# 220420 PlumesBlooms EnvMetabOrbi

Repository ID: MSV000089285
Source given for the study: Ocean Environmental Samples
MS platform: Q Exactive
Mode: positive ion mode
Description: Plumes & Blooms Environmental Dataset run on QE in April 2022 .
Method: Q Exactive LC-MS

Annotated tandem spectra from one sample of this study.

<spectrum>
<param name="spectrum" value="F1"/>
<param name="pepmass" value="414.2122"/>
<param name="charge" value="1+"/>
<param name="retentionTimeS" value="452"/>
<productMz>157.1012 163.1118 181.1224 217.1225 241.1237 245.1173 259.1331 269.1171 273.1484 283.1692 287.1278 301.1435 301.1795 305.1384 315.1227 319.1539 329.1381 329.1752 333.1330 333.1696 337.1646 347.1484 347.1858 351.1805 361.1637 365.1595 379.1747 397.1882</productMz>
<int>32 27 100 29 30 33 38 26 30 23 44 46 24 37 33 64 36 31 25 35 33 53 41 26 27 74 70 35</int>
<ion>"C12H13+" "C11H15O+" "C11H17O2+" "C14H17O2+" "" "" "" "C17H17O3+" "C17H21O3+" "C19H23O2+" "C17H19O4+" "C18H21O4+" "C19H25O3+" "C17H21O5+" "C18H19O5+ (loss of C2H13NO3)" "C18H23O5+ (loss of C2H9NO3)" "C19H21O5+ (loss of CH11NO3)" "" "C18H21O6+ (loss of C2H11NO2)" "C19H25O5+ (loss of CH7NO3)" "C18H25O6+ (loss of C2H7NO2)" "C19H23O6+ (loss of CH9NO2)" "" "C19H27O6+ (loss of CH5NO2)" "C20H25O6+ (loss of 2 H2O + NH3)" "C19H25O7+ (loss of CH7NO)" "C20H27O7+ (loss of H2O + NH3)" ""</ion>
</spectrum>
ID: C20H32NO8+; most likely C20H28O8 as [M+NH4]+. No structure assigned. (p = 0.96)

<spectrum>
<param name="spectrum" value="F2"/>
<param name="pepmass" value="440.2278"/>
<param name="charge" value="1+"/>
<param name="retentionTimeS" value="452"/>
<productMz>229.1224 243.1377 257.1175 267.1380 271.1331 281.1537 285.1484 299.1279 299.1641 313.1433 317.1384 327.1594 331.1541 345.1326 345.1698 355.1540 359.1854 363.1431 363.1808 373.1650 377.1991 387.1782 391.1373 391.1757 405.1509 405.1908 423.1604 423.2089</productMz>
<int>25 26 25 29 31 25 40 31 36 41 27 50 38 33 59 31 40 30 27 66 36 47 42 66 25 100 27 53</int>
<ion>"C15H17O2+" "C16H19O2+" "" "" "" "C19H21O2+" "" "" "C19H23O3+" "C19H21O4+" "" "C20H23O4+" "C19H23O5+" "C19H21O6+ (loss of C3H13NO2)" "C20H25O5+ (loss of C2H9NO3)" "C21H23O5+ (loss of CH11NO3)" "C21H27O5+ (loss of CH7NO3)" "C19H23O7+ (loss of C3H11NO)" "C20H27O6+ (loss of C2H7NO2)" "C21H25O6+ (loss of CH9NO2)" "" "" "" "C21H27O7+ (loss of CH7NO)" "" "C22H29O7+ (loss of H2O + NH3)" "" ""</ion>
</spectrum>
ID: C22H34NO8+; most likely C22H30O8 as [M+NH4]+. No structure assigned. (p = 0.97)

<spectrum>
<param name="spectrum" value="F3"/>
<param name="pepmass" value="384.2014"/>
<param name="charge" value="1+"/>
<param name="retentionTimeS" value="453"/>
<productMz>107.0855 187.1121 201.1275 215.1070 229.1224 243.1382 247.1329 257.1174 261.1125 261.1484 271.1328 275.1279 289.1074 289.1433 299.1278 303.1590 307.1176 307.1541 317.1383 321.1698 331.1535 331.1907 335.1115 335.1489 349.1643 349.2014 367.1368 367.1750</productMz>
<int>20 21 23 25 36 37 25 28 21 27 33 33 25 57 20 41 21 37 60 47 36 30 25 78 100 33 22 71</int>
<ion>"C8H11+" "C13H15O+" "C14H17O+" "" "" "C16H19O2+" "C15H19O3+" "C16H17O3+" "" "C16H21O3+" "C17H19O3+" "C16H19O4+" "C16H17O5+ (loss of C3H13NO2)" "C17H21O4+ (loss of C2H9NO3)" "C18H19O4+ (loss of CH11NO3)" "C18H23O4+ (loss of CH7NO3)" "C16H19O6+ (loss of C3H11NO)" "C17H23O5+ (loss of C2H7NO2)" "C18H21O5+ (loss of CH9NO2)" "C18H25O5+ (loss of CH5NO2)" "C19H23O5+ (loss of 2 H2O + NH3)" "" "" "C18H23O6+ (loss of CH7NO)" "C19H25O6+ (loss of H2O + NH3)" "" "" "C19H27O7+ (loss of NH3)"</ion>
</spectrum>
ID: C19H30NO7+; most likely C19H26O7 as [M+NH4]+. No structure assigned. (p = 0.96)

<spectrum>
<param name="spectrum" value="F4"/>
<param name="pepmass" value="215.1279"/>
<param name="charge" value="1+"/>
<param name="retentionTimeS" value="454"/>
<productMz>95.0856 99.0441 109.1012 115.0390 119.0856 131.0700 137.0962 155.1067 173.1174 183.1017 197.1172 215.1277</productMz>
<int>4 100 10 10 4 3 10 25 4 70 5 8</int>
<ion>"C7H11+" "C5H7O2+" "C8H13+" "C5H7O3+" "C9H11+ (loss of C2H8O4)" "" "C9H13O+ (loss of C2H6O3)" "C9H15O2+ (loss of C2H4O2)" "C9H17O3+ (loss of C2H2O)" "C10H15O3+ (loss of CH4O)" "C11H17O3+ (loss of H2O)" "C11H19O4+ precursor"</ion>
</spectrum>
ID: Composition C11H19O4+; not identified further. (p = 1.00)

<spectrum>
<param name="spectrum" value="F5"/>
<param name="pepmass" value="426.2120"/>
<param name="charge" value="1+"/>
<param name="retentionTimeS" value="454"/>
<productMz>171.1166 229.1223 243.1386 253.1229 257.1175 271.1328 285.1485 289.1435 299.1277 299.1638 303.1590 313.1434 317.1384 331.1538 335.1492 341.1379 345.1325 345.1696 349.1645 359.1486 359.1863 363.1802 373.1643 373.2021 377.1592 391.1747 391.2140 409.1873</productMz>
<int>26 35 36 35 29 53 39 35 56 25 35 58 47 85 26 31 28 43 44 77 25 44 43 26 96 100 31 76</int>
<ion>"C13H15+" "C15H17O2+" "C16H19O2+" "" "" "" "C18H21O3+" "C17H21O4+" "C18H19O4+" "C19H23O3+" "C18H23O4+" "C19H21O4+" "C18H21O5+" "C19H23O5+ (loss of C2H9NO3)" "C18H23O6+ (loss of C3H9NO2)" "C20H21O5+ (loss of CH11NO3)" "C19H21O6+ (loss of C2H11NO2)" "C20H25O5+ (loss of CH7NO3)" "C19H25O6+ (loss of C2H7NO2)" "C20H23O6+ (loss of CH9NO2)" "" "C20H27O6+ (loss of CH5NO2)" "C21H25O6+ (loss of 2 H2O + NH3)" "" "C20H25O7+ (loss of CH7NO)" "C21H27O7+ (loss of H2O + NH3)" "" ""</ion>
</spectrum>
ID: C21H32NO8+; most likely C21H28O8 as [M+NH4]+. No structure assigned. (p = 0.95)

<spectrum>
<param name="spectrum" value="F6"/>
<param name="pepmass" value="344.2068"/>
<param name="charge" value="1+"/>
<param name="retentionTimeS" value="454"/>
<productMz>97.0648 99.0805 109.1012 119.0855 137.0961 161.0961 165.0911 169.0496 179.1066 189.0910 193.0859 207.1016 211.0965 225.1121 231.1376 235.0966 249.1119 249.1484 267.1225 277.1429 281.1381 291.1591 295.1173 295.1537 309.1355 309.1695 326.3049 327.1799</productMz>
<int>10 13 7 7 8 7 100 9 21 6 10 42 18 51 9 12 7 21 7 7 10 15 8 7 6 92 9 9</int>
<ion>"C6H9O+" "C6H11O+" "C8H13+" "C9H11+" "C9H13O+" "C11H13O+" "C10H13O2+" "C8H9O4+" "C11H15O2+" "C12H13O2+" "" "" "C11H15O4+" "C12H17O4+" "C15H19O2+" "" "C14H17O4+ (loss of C3H13NO2)" "C15H21O3+ (loss of C2H9NO3)" "C14H19O5+ (loss of C3H11NO)" "C16H21O4+ (loss of CH9NO2)" "C15H21O5+ (loss of C2H9NO)" "C17H23O4+ (loss of 2 H2O + NH3)" "" "C16H23O5+ (loss of CH7NO)" "" "C17H25O5+ (loss of H2O + NH3)" "" "C17H27O6+ (loss of NH3)"</ion>
</spectrum>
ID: C17H30NO6+; most likely C17H26O6 as [M+NH4]+. No structure assigned. (p = 0.96)

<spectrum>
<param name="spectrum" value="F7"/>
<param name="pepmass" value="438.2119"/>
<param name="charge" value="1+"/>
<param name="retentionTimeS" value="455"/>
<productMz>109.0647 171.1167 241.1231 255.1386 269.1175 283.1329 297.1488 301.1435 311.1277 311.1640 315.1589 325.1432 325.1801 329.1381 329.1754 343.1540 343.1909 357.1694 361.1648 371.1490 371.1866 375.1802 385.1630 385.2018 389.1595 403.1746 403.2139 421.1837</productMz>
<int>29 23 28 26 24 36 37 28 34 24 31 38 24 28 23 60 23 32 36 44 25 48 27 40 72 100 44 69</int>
<ion>"C7H9O+" "C13H15+" "C16H17O2+" "C17H19O2+" "" "" "C19H21O3+" "C18H21O4+" "C19H19O4+" "C20H23O3+" "C19H23O4+" "C20H21O4+" "C21H25O3+" "C19H21O5+" "C20H25O4+" "C20H23O5+ (loss of C2H9NO3)" "C21H27O4+ (loss of CH5NO4)" "C21H25O5+ (loss of CH7NO3)" "C20H25O6+ (loss of C2H7NO2)" "C21H23O6+ (loss of CH9NO2)" "" "C21H27O6+ (loss of CH5NO2)" "" "" "C21H25O7+ (loss of CH7NO)" "C22H27O7+ (loss of H2O + NH3)" "" ""</ion>
</spectrum>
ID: C22H32NO8+; most likely C22H28O8 as [M+NH4]+. No structure assigned. (p = 0.96)

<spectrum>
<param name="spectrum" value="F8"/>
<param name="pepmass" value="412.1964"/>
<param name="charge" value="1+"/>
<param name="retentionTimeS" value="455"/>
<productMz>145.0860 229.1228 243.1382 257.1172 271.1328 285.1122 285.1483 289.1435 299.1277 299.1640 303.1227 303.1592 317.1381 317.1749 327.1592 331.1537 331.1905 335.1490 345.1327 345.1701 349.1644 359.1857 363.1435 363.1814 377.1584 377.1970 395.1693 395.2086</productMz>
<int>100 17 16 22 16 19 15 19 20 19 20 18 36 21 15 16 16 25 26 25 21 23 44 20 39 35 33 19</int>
<ion>"C7H13O3+" "C15H17O2+" "C16H19O2+" "" "C17H19O3+" "C17H17O4+" "C18H21O3+" "C17H21O4+" "C18H19O4+" "C19H23O3+" "C17H19O5+" "C18H23O4+" "C18H21O5+ (loss of C2H9NO3)" "C19H25O4+ (loss of CH5NO4)" "" "C19H23O5+ (loss of CH7NO3)" "" "C18H23O6+ (loss of C2H7NO2)" "C19H21O6+ (loss of CH9NO2)" "" "C19H25O6+ (loss of CH5NO2)" "" "C19H23O7+ (loss of CH7NO)" "" "" "" "C20H27O8+ (loss of NH3)" ""</ion>
</spectrum>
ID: C20H30NO8+; most likely C20H26O8 as [M+NH4]+. No structure assigned. (p = 0.95)

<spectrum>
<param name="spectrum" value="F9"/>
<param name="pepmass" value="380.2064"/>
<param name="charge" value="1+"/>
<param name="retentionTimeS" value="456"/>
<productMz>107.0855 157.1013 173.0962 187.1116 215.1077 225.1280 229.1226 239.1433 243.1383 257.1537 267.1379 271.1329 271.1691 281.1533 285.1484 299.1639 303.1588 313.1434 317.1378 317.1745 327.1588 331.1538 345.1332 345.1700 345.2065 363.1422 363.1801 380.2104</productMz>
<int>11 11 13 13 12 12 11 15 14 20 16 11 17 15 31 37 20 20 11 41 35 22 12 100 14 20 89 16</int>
<ion>"C8H11+" "C12H13+" "C12H13O+" "C13H15O+" "C14H15O2+" "" "C15H17O2+" "C17H19O+" "C16H19O2+" "C17H21O2+" "C18H19O2+" "C17H19O3+" "C18H23O2+" "C19H21O2+ (loss of CH9NO4)" "C18H21O3+ (loss of C2H9NO3)" "C19H23O3+ (loss of CH7NO3)" "C18H23O4+ (loss of C2H7NO2)" "C19H21O4+ (loss of CH9NO2)" "C18H21O5+ (loss of C2H9NO)" "C19H25O4+ (loss of CH5NO2)" "C20H23O4+ (loss of 2 H2O + NH3)" "C19H23O5+ (loss of CH7NO)" "" "C20H25O5+ (loss of H2O + NH3)" "" "" "C20H27O6+ (loss of NH3)" "C20H30NO6+ precursor"</ion>
</spectrum>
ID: C20H30NO6+; most likely C20H26O6 as [M+NH4]+. No structure assigned. (p = 0.96)

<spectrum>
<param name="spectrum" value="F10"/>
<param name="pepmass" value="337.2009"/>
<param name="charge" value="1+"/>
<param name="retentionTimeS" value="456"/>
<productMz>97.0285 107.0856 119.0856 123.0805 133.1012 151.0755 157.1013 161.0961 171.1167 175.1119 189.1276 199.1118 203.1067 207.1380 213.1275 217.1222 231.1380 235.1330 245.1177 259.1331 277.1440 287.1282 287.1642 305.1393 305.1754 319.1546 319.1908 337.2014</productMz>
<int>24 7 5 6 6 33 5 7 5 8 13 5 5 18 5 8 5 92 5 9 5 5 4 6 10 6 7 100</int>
<ion>"C5H5O2+" "C8H11+" "C9H11+" "C8H11O+" "C10H13+" "C9H11O2+" "C12H13+" "C11H13O+" "C13H15+" "C12H15O+" "C13H17O+" "" "C13H15O2+" "C13H19O2+" "" "C14H17O2+" "C15H19O2+" "C14H19O3+" "" "C16H19O3+ (loss of C3H10O2)" "C16H21O4+ (loss of C3H8O)" "" "C18H23O3+ (loss of CH6O2)" "" "C18H25O4+ (loss of CH4O)" "" "C19H27O4+ (loss of H2O)" "C19H29O5+ precursor"</ion>
</spectrum>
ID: C19H29O5+; most likely C19H28O5 as [M+H]+. No structure assigned. (p = 0.82)

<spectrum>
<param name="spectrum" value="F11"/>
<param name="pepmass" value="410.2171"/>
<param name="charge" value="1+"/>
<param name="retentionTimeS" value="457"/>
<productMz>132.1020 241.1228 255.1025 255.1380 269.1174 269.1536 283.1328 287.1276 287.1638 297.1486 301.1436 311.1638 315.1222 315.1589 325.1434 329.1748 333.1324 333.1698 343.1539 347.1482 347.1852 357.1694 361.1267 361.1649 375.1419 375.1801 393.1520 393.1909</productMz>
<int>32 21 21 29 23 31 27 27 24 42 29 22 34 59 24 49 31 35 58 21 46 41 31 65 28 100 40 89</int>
<ion>"" "" "" "" "" "C18H21O2+" "C18H19O3+" "" "C18H23O3+" "C19H21O3+" "C18H21O4+" "C20H23O3+ (loss of CH9NO4)" "C18H19O5+ (loss of C3H13NO2)" "C19H23O4+ (loss of C2H9NO3)" "C20H21O4+ (loss of CH11NO3)" "C20H25O4+ (loss of CH7NO3)" "C18H21O6+ (loss of C3H11NO)" "C19H25O5+ (loss of C2H7NO2)" "C20H23O5+ (loss of CH9NO2)" "C19H23O6+ (loss of C2H9NO)" "C20H27O5+ (loss of CH5NO2)" "C21H25O5+ (loss of 2 H2O + NH3)" "" "C20H25O6+ (loss of CH7NO)" "" "C21H27O6+ (loss of H2O + NH3)" "" "C21H29O7+ (loss of NH3)"</ion>
</spectrum>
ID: Composition C21H32NO7+; not identified further. (p = 1.00)

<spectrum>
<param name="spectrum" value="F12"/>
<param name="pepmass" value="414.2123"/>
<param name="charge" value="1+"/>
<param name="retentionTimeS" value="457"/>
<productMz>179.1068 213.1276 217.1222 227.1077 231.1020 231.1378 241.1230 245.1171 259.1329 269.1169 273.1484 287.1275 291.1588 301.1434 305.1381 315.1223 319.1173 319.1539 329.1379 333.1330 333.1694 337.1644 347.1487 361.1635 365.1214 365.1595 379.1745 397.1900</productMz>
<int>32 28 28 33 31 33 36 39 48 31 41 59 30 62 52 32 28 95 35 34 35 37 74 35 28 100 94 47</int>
<ion>"C11H15O2+" "C15H17O+" "C14H17O2+" "C15H15O2+" "" "C15H19O2+" "" "" "" "C17H17O3+" "C17H21O3+" "C17H19O4+" "C17H23O4+" "C18H21O4+" "C17H21O5+" "C18H19O5+ (loss of C2H13NO3)" "C17H19O6+ (loss of C3H13NO2)" "C18H23O5+ (loss of C2H9NO3)" "C19H21O5+ (loss of CH11NO3)" "C18H21O6+ (loss of C2H11NO2)" "C19H25O5+ (loss of CH7NO3)" "C18H25O6+ (loss of C2H7NO2)" "C19H23O6+ (loss of CH9NO2)" "" "" "C19H25O7+ (loss of CH7NO)" "C20H27O7+ (loss of H2O + NH3)" ""</ion>
</spectrum>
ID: C20H32NO8+; most likely C20H28O8 as [M+NH4]+. No structure assigned. (p = 0.97)

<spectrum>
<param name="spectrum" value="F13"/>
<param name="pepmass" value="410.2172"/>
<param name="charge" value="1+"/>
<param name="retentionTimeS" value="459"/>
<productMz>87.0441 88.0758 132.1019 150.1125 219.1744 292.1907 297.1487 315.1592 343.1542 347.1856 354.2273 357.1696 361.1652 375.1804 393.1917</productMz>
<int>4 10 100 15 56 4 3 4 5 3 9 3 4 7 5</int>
<ion>"" "" "" "C6H16NO3+" "C15H23O+" "C17H26NO3+" "" "C19H23O4+ (loss of C2H9NO3)" "C20H23O5+ (loss of CH9NO2)" "" "C19H32NO5+ (loss of C2O2)" "" "C20H25O6+ (loss of CH7NO)" "C21H27O6+ (loss of H2O + NH3)" "C21H29O7+ (loss of NH3)"</ion>
</spectrum>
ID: Composition C21H32NO7+; not identified further. (p = 0.99)

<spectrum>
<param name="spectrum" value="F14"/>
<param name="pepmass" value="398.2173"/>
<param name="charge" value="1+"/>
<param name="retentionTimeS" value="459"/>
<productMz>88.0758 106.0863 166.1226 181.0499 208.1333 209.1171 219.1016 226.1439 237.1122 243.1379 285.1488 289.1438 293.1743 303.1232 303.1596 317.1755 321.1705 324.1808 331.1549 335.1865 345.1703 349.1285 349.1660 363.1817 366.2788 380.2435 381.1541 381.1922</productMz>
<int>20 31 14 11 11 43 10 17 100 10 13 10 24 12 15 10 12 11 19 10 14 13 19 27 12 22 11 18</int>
<ion>"" "" "C10H16NO+" "C9H9O4+" "C12H18NO2+" "C12H17O3+" "C13H15O3+" "C12H20NO3+" "C13H17O4+" "" "C18H21O3+" "C17H21O4+" "C17H25O4+" "C17H19O5+ (loss of C3H13NO2)" "C18H23O4+ (loss of C2H9NO3)" "C19H25O4+ (loss of CH7NO3)" "C18H25O5+ (loss of C2H7NO2)" "C17H26NO5+ (loss of C3H6O2)" "C19H23O5+ (loss of CH9NO2)" "" "C20H25O5+ (loss of 2 H2O + NH3)" "" "" "" "" "" "" ""</ion>
</spectrum>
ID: Composition C20H32NO7+; not identified further. (p = 1.00)

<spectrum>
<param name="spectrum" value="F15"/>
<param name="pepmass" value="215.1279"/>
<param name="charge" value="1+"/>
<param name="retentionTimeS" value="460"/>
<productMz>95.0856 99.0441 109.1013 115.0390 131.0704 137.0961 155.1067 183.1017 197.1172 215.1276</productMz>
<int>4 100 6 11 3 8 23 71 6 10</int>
<ion>"" "C5H7O2+" "C8H13+" "C5H7O3+" "" "C9H13O+ (loss of C2H6O3)" "C9H15O2+ (loss of C2H4O2)" "C10H15O3+ (loss of CH4O)" "C11H17O3+ (loss of H2O)" "C11H19O4+ precursor"</ion>
</spectrum>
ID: Composition C11H19O4+; not identified further. (p = 1.00)

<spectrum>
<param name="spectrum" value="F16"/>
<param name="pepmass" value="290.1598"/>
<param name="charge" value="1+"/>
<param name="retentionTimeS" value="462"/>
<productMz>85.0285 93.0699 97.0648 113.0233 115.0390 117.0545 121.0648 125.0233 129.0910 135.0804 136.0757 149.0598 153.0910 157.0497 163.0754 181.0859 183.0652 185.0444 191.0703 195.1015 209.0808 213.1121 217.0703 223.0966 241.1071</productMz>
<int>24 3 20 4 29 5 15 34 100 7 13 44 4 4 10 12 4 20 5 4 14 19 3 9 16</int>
<ion>"C4H5O2+" "" "C6H9O+" "C5H5O3+" "C5H7O3+" "C5H9O3+" "C8H9O+" "C6H5O3+" "C7H13O2+" "C9H11O+" "" "C9H9O2+" "" "C7H9O4+" "C10H11O2+" "C10H13O3+" "" "" "C11H11O3+ (loss of C2H13NO3)" "" "C11H13O4+ (loss of C2H11NO2)" "C11H17O4+ (loss of C2H7NO2)" "" "C12H15O4+ (loss of CH9NO2)" "C12H17O5+ (loss of CH7NO)"</ion>
</spectrum>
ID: C13H24NO6+; most likely C13H20O6 as [M+NH4]+. No structure assigned. (p = 0.97)

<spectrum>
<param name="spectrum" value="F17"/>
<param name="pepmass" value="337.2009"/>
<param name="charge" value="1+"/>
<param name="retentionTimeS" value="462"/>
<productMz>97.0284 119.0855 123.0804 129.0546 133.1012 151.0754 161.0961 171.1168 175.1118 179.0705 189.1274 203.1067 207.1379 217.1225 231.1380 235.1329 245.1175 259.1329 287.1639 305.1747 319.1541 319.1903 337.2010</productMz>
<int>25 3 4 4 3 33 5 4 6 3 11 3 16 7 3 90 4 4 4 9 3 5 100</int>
<ion>"C5H5O2+" "" "C8H11O+" "C6H9O3+" "" "C9H11O2+" "C11H13O+" "C13H15+" "C12H15O+" "" "C13H17O+" "" "C13H19O2+" "C14H17O2+" "" "C14H19O3+" "" "C16H19O3+ (loss of C3H10O2)" "C18H23O3+ (loss of CH6O2)" "C18H25O4+ (loss of CH4O)" "" "C19H27O4+ (loss of H2O)" "C19H29O5+ precursor"</ion>
</spectrum>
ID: Composition C19H29O5+; not identified further. (p = 0.99)

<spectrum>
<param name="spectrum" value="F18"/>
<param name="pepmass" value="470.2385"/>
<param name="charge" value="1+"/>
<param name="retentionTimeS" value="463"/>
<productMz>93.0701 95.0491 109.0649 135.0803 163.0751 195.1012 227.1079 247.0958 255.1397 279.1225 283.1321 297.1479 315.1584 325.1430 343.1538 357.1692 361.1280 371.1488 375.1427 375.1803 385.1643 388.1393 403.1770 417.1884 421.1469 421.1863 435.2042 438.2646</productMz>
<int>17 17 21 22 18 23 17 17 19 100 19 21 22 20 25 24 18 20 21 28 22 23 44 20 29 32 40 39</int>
<ion>"C7H9+" "C6H7O+" "C7H9O+" "C9H11O+" "C10H11O2+" "C11H15O3+" "" "C14H15O4+" "" "C15H19O5+" "" "" "" "C20H21O4+" "C20H23O5+" "C21H25O5+" "" "C21H23O6+ (loss of C2H13NO3)" "" "C21H27O6+ (loss of C2H9NO3)" "C22H25O6+ (loss of CH11NO3)" "" "" "" "" "C22H29O8+ (loss of CH7NO)" "" ""</ion>
</spectrum>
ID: C23H36NO9+; most likely C23H32O9 as [M+NH4]+. No structure assigned. (p = 0.92)

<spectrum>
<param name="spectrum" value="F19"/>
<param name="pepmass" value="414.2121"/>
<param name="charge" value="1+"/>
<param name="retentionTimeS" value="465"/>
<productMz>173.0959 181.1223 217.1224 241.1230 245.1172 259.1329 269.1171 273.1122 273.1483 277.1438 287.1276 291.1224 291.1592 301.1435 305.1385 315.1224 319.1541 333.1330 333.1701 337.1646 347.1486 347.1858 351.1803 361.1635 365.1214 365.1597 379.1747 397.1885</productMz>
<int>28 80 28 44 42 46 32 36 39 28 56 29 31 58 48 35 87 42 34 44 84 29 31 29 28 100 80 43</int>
<ion>"C12H13O+" "C11H17O2+" "C14H17O2+" "" "" "" "C17H17O3+" "" "C17H21O3+" "C16H21O4+" "C17H19O4+" "" "C17H23O4+" "C18H21O4+" "C17H21O5+" "C18H19O5+ (loss of C2H13NO3)" "C18H23O5+ (loss of C2H9NO3)" "C18H21O6+ (loss of C2H11NO2)" "C19H25O5+ (loss of CH7NO3)" "C18H25O6+ (loss of C2H7NO2)" "C19H23O6+ (loss of CH9NO2)" "" "C19H27O6+ (loss of CH5NO2)" "" "" "C19H25O7+ (loss of CH7NO)" "C20H27O7+ (loss of H2O + NH3)" ""</ion>
</spectrum>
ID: C20H32NO8+; most likely C20H28O8 as [M+NH4]+. No structure assigned. (p = 0.97)

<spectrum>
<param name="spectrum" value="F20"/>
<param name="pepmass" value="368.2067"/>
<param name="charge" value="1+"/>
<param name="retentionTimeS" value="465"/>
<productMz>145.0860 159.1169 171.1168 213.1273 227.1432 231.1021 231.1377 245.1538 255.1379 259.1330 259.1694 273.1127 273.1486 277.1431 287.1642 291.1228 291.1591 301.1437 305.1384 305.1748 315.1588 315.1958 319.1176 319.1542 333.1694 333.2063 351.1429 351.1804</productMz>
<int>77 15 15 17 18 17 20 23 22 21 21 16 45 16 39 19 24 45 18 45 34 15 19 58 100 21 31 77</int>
<ion>"C7H13O3+" "C12H15+" "C13H15+" "" "C16H19O+" "" "C15H19O2+" "C16H21O2+" "C17H19O2+" "C16H19O3+" "C17H23O2+" "C16H17O4+ (loss of C3H13NO2)" "C17H21O3+ (loss of C2H9NO3)" "C16H21O4+ (loss of C3H9NO2)" "C18H23O3+ (loss of CH7NO3)" "C16H19O5+ (loss of C3H11NO)" "C17H23O4+ (loss of C2H7NO2)" "C18H21O4+ (loss of CH9NO2)" "C17H21O5+ (loss of C2H9NO)" "C18H25O4+ (loss of CH5NO2)" "C19H23O4+ (loss of 2 H2O + NH3)" "" "" "C18H23O5+ (loss of CH7NO)" "C19H25O5+ (loss of H2O + NH3)" "" "" "C19H27O6+ (loss of NH3)"</ion>
</spectrum>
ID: C19H30NO6+; most likely C19H26O6 as [M+NH4]+. No structure assigned. (p = 0.98)

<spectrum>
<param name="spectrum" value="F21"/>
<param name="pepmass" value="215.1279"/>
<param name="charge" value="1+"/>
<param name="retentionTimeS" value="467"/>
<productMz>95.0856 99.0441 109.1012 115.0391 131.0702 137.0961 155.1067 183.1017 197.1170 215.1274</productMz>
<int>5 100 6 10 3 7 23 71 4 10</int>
<ion>"C7H11+" "C5H7O2+" "C8H13+" "C5H7O3+" "" "C9H13O+ (loss of C2H6O3)" "C9H15O2+ (loss of C2H4O2)" "C10H15O3+ (loss of CH4O)" "C11H17O3+ (loss of H2O)" "C11H19O4+ precursor"</ion>
</spectrum>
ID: Composition C11H19O4+; not identified further. (p = 1.00)

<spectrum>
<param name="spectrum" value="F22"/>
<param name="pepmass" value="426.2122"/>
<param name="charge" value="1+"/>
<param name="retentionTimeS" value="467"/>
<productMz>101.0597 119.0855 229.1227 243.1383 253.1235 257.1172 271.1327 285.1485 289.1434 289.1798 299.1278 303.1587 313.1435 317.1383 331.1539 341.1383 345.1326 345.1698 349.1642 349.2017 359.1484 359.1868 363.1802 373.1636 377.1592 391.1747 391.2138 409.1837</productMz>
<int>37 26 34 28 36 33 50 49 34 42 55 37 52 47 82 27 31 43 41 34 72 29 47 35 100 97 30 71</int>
<ion>"C5H9O2+" "C9H11+" "C15H17O2+" "C16H19O2+" "" "" "" "C18H21O3+" "C17H21O4+" "C18H25O3+" "C18H19O4+" "C18H23O4+" "C19H21O4+" "C18H21O5+" "C19H23O5+ (loss of C2H9NO3)" "C20H21O5+ (loss of CH11NO3)" "C19H21O6+ (loss of C2H11NO2)" "C20H25O5+ (loss of CH7NO3)" "C19H25O6+ (loss of C2H7NO2)" "C20H29O5+ (loss of CH3NO3)" "C20H23O6+ (loss of CH9NO2)" "" "C20H27O6+ (loss of CH5NO2)" "C21H25O6+ (loss of 2 H2O + NH3)" "C20H25O7+ (loss of CH7NO)" "C21H27O7+ (loss of H2O + NH3)" "" ""</ion>
</spectrum>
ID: C21H32NO8+; most likely C21H28O8 as [M+NH4]+. No structure assigned. (p = 0.94)
